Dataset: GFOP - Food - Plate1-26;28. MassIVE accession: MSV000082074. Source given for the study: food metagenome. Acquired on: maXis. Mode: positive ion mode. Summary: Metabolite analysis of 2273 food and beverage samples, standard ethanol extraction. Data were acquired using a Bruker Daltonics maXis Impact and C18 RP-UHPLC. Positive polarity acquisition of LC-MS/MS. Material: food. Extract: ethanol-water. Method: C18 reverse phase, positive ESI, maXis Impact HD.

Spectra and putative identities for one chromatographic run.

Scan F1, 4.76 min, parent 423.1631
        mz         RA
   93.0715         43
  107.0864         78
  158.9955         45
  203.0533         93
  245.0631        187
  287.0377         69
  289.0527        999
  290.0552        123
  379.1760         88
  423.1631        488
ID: Ion C19H28NaO9+, likely [M+Na]+ of C19H28O9; structure open. Likely class: Prenol lipids.
Assigned peaks: 107.0864 C8H11+ | 203.0533 C6H12NaO6+ | 245.0631 C8H14NaO7+ | 287.0377 C9H12NaO9+ | 289.0527 C9H14NaO9+ | 423.1631 C19H28NaO9+ (precursor)

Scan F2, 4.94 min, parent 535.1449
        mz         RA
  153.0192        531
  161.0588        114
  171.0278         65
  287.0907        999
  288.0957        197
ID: Formula C19H19FN10O8 ([M+H]+), rings plus double bonds: 15. No structure assigned.
Assigned peaks: 153.0192 C4H6FO5+

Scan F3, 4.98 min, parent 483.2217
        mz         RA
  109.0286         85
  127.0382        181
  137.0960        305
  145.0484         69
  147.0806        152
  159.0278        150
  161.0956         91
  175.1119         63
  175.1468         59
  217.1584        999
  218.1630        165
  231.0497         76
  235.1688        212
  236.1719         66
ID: The ion is C24H35O10+. Likely class: Prenol lipids.
Assigned peaks: 109.0286 C6H5O2+ | 127.0382 C6H7O3+ | 137.0960 C9H13O+ | 147.0806 C10H11O+ | 159.0278 C6H7O5+ | 161.0956 C11H13O+ | 175.1119 C12H15O+ | 217.1584 C15H21O+ | 231.0497 C9H11O7+ | 235.1688 C15H23O2+

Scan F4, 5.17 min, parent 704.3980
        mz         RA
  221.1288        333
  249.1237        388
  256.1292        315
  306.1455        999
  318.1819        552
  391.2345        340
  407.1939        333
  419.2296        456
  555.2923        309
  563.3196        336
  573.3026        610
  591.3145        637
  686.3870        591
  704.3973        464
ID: Ion C34H54N7O9+, likely [M+H]+ of C34H53N7O9; structure open. Likely class: Carboxylic acids and derivatives.
Assigned peaks: 221.1288 C12H17N2O2+ | 249.1237 C13H17N2O3+ | 256.1292 C11H18N3O4+ | 318.1819 C17H24N3O3+ | 391.2345 C20H31N4O4+ | 419.2296 C21H31N4O5+ | 555.2923 C28H39N6O6+ | 573.3026 C28H41N6O7+ | 591.3145 C28H43N6O8+ | 686.3870 C34H52N7O8+ (H2O lost) | 704.3973 C34H54N7O9+ (precursor)

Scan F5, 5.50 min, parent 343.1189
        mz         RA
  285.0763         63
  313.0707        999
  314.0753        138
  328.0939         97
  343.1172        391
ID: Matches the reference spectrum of 6-Demethoxytangeretin. Formula C19H18O6, ion [M+H]+, structure COc1ccc(-c2cc(=O)c3c(OC)cc(OC)c(OC)c3o2)cc1. (Flavonoids).
Assigned peaks: 285.0763 C16H13O5+ (C3H6O lost) | 313.0707 C17H13O6+ (C2H6 lost) | 343.1172 C19H19O6+ (precursor)

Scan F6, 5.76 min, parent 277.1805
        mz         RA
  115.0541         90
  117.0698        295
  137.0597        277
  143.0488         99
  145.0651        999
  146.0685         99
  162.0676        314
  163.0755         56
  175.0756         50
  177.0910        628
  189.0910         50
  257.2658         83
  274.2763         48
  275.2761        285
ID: The ion is C17H25O3+. Likely class: Phenols.
Assigned peaks: 115.0541 C9H7+ | 117.0698 C9H9+ | 137.0597 C8H9O2+ | 143.0488 C10H7O+ | 145.0651 C10H9O+ | 162.0676 C10H10O2+• | 163.0755 C10H11O2+ | 175.0756 C11H11O2+ | 177.0910 C11H13O2+ | 189.0910 C12H13O2+ (C5H12O lost)

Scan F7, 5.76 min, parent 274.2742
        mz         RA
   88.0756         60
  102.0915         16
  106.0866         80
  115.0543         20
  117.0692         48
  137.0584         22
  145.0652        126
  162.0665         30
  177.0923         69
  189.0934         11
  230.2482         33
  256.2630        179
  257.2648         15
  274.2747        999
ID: The ion is C16H36NO2+.
Assigned peaks: 230.2482 C14H32NO+ (C2H4O lost) | 256.2630 C16H34NO+ (H2O lost) | 274.2747 C16H36NO2+ (precursor)

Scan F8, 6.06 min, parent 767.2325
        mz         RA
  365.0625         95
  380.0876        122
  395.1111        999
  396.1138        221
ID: The ion is C40H40NaO14+. Likely class: Flavonoids.
Assigned peaks: 365.0625 C18H14NaO7+

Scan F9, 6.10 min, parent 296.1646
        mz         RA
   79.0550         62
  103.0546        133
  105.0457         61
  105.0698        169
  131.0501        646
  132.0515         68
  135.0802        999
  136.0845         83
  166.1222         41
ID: The ion is C19H22NO2+. Likely class: Cinnamic acids and derivatives.
Assigned peaks: 79.0550 C6H7+ | 103.0546 C8H7+ | 105.0698 C8H9+ | 131.0501 C9H7O+ | 135.0802 C9H11O+ | 166.1222 C10H16NO+

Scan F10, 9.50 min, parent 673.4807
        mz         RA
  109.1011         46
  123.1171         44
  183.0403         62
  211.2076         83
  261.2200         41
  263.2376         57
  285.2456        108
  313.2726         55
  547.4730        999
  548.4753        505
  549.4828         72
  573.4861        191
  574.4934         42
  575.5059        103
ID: Ion C37H70O8P+, likely [M+H]+ of C37H69O8P; structure open. Likely class: Glycerophospholipids.
Assigned peaks: 109.1011 C8H13+ | 123.1171 C9H15+ | 263.2376 C18H31O+ | 313.2726 C19H37O3+ | 547.4730 C35H63O4+ | 573.4861 C37H65O4+ (H5O4P lost)
Candidates for C37H69O8P [M+H]+, with the chance of each: CCCCCC=CCC=CCCCCCCCC(=O)OC(COC(=O)CCCCCCCCCCCCC)COP(=O)(O)OCC: 0.30 | CCCC=CCC=CCCCCCCCC(=O)OC(COC(=O)CCCCCCCCCCCCCCC)COP(=O)(O)OCC: 0.10 | CCCCC=CCC=CCCCCCCCC(=O)OC(COC(=O)CCCCCCCCCCCCCC)COP(=O)(O)OCC: 0.04 | none of these: 0.56

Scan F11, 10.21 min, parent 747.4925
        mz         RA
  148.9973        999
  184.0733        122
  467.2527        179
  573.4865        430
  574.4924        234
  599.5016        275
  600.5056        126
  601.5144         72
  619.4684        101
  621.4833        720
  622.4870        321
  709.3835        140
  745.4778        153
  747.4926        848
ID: Ion C41H73NaO8P+, likely [M+Na]+ of C41H73O8P; structure open. Likely class: Glycerophospholipids.
Assigned peaks: 148.9973 C2H7NaO4P+ | 184.0733 C9H12O4+• | 467.2527 C23H41NaO6P+ | 601.5144 C37H70NaO4+ | 747.4926 C41H73NaO8P+ (precursor)
Candidates for C41H73O8P [M+Na]+, with the chance of each: CCCCCC=CCC=CCCCCCCCC(=O)OCC(COP(=O)(O)OCC)OC(=O)CCCCCCCC=CCC=CCCCCC: 0.30 | CCCC=CCC=CCCCCCCCC(=O)OCC(COP(=O)(O)OCC)OC(=O)CCCCCCCCCC=CCC=CCCCCC: 0.07 | CCCCC=CCC=CCCCCCCCC(=O)OCC(COP(=O)(O)OCC)OC(=O)CCCCCCCC=CCC=CCCCCCC: 0.03 | none of these: 0.60
